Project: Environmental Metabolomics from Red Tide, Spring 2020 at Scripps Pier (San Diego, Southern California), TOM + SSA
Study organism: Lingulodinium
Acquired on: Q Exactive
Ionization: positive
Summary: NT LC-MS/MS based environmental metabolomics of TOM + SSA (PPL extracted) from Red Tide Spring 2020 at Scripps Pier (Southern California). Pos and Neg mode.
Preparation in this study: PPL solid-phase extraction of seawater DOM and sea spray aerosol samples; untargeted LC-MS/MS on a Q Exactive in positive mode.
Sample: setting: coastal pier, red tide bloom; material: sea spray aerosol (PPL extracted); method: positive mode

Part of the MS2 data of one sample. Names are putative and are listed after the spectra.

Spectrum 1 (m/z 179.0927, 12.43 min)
81.045 , 104 <C4H5N2+ loss of C4H6N2O> | 81.071 , 45 <C6H9+ loss of C2H2N4O> | 95.061 , 255 <C5H7N2+ loss of C3H4N2O> | 95.086 , 43 | 96.056 , 55 <C4H6N3+ loss of C4H5NO> | 105.070 , 40 | 110.072 , 61 <C5H8N3+ loss of C3H3NO> | 120.056 , 69 <C6H6N3+ loss of C2H5NO> | 124.087 , 42 <C6H10N3+ loss of C2HNO> | 133.101 , 56 | 137.082 , 999 <C6H9N4+ loss of C2H2O> | 138.066 , 48 <C6H8N3O+ loss of C2H3N> | 161.082 , 71 <C8H9N4+ loss of H2O> | 179.093 , 220 <precursor>.
Spectrum 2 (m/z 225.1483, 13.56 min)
81.071 , 658 <C6H9+ loss of C7H12O3> | 93.070 , 470 <C7H9+ loss of C6H12O3> | 95.050 , 401 <C6H7O+ loss of C7H14O2> | 95.086 , 723 <C7H11+ loss of C6H10O3> | 99.045 , 488 <C5H7O2+ loss of C8H14O> | 105.070 , 502 <C8H9+ loss of C5H12O3> | 107.086 , 506 <C8H11+ loss of C5H10O3> | 109.065 , 481 <C7H9O+ loss of C6H12O2> | 109.102 , 565 <C8H13+ loss of C5H8O3> | 113.060 , 343 <C6H9O2+ loss of C7H12O> | 119.086 , 588 <C9H11+ loss of C4H10O3> | 121.102 , 474 | 123.081 , 468 | 123.117 , 343 <C9H15+ loss of C4H6O3> | 133.101 , 463 | 137.096 , 439 | 147.117 , 412 <C11H15+ loss of C2H6O3> | 149.096 , 356 | 161.096 , 458 <C11H13O+ loss of C2H8O2> | 161.132 , 530 <C12H17+ loss of CH2O2 + H2O> | 165.091 , 699 <C10H13O2+ loss of C3H8O> | 165.128 , 366 <C11H17O+ loss of C2H4O2> | 179.107 , 599 <C11H15O2+ loss of C2H6O> | 179.143 , 359 <C12H19O+ loss of CH2O2> | 189.127 , 412 <C13H17O+ loss of 2 H2O> | 207.102 , 673 | 207.138 , 999 <C13H19O2+ loss of H2O> | 225.147 , 432 <precursor>.
Spectrum 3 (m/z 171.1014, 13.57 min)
79.055 , 260 <C6H7+ loss of C3H8O3> | 81.071 , 224 <C6H9+ loss of C3H6O3> | 83.050 , 350 <C5H7O+ loss of C4H8O2> | 83.086 , 214 <C6H11+ loss of C3H4O3> | 87.045 , 92 <C4H7O2+ loss of C5H8O> | 88.953 , 388 | 89.072 , 121 | 93.070 , 327 <C7H9+ loss of C2H6O3> | 95.050 , 179 <C6H7O+ loss of C3H8O2> | 95.086 , 122 <C7H11+ loss of C2H4O3> | 97.065 , 249 <C6H9O+ loss of C3H6O2> | 99.044 , 149 <C5H7O2+ loss of C4H8O> | 106.964 , 108 | 107.050 , 127 <C7H7O+ loss of C2H8O2> | 107.086 , 578 <C8H11+ loss of CH2O2 + H2O> | 109.065 , 161 <C7H9O+ loss of C2H6O2> | 109.102 , 135 <C8H13+ loss of CH2O3> | 111.044 , 999 <C6H7O2+ loss of C3H8O> | 111.081 , 384 <C7H11O+ loss of C2H4O2> | 125.060 , 270 <C7H9O2+ loss of C2H6O> | 125.096 , 613 <C8H13O+ loss of CH2O2> | 135.044 , 127 | 135.081 , 270 | 135.117 , 99 | 153.055 , 172 | 153.091 , 574 <C9H13O2+ loss of H2O> | 153.127 , 77 | 171.102 , 155 <precursor>.
Spectrum 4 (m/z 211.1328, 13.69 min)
80.948 , 305 | 81.071 , 529 <C6H9+ loss of C6H10O3> | 93.070 , 429 <C7H9+ loss of C5H10O3> | 95.050 , 393 <C6H7O+ loss of C6H12O2> | 95.086 , 771 <C7H11+ loss of C5H8O3> | 99.045 , 465 <C5H7O2+ loss of C7H12O> | 105.070 , 559 <C8H9+ loss of C4H10O3> | 107.086 , 509 <C8H11+ loss of C4H8O3> | 109.065 , 458 <C7H9O+ loss of C5H10O2> | 109.102 , 555 <C8H13+ loss of C4H6O3> | 113.060 , 319 <C6H9O2+ loss of C6H10O> | 119.086 , 476 <C9H11+ loss of C3H8O3> | 123.081 , 482 | 123.117 , 280 <C9H15+ loss of C3H4O3> | 133.101 , 593 | 135.080 , 309 | 137.096 , 389 | 147.081 , 285 <C10H11O+ loss of C2H8O2> | 147.117 , 602 <C11H15+ loss of CH2O2 + H2O> | 151.075 , 545 <C9H11O2+ loss of C3H8O> | 151.112 , 496 <C10H15O+ loss of C2H4O2> | 165.091 , 691 <C10H13O2+ loss of C2H6O> | 165.127 , 522 <C11H17O+ loss of CH2O2> | 175.112 , 418 <C12H15O+ loss of 2 H2O> | 175.148 , 308 | 193.086 , 429 | 193.123 , 999 <C12H17O2+ loss of H2O> | 211.131 , 468 <precursor>.
Spectrum 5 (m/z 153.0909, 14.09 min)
79.055 , 233 <C6H7+ loss of C3H6O2> | 81.070 , 122 <C6H9+ loss of C3H4O2> | 83.050 , 136 <C5H7O+ loss of C4H6O> | 91.055 , 102 <C7H7+ loss of C2H6O2> | 93.070 , 464 <C7H9+ loss of C2H4O2> | 95.050 , 999 <C6H7O+ loss of C3H6O> | 95.086 , 112 <C7H11+ loss of C2H2O2> | 97.065 , 163 <C6H9O+ loss of C3H4O> | 105.070 , 42 <C8H9+ loss of CH4O2> | 107.049 , 118 <C7H7O+ loss of C2H6O> | 107.086 , 562 <C8H11+ loss of CH2O2> | 109.065 , 181 <C7H9O+ loss of C2H4O> | 109.102 , 239 <C8H13+ loss of CO2> | 111.045 , 115 <C6H7O2+ loss of C3H6> | 111.081 , 298 <C7H11O+ loss of C2H2O> | 111.969 , 46 | 117.070 , 43 <C9H9+ loss of 2 H2O> | 125.060 , 118 <C7H9O2+ loss of C2H4> | 125.096 , 174 <C8H13O+ loss of CO> | 135.044 , 98 | 135.080 , 339 | 135.117 , 115 | 153.091 , 449 <precursor>.

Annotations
1 (179.0927): Ion formula C8H11N4O+; adduct and structure open.
2 (225.1483): Likely formula C13H20O3 ([M+H]+, ion C13H21O3+). Confidence 0.84.
3 (171.1014): Ion formula C9H15O3+; adduct and structure open.
4 (211.1328): Likely formula C12H18O3 ([M+H]+, ion C12H19O3+).
5 (153.0909): Ion formula C9H13O2+; adduct and structure open. Confidence 1.00.
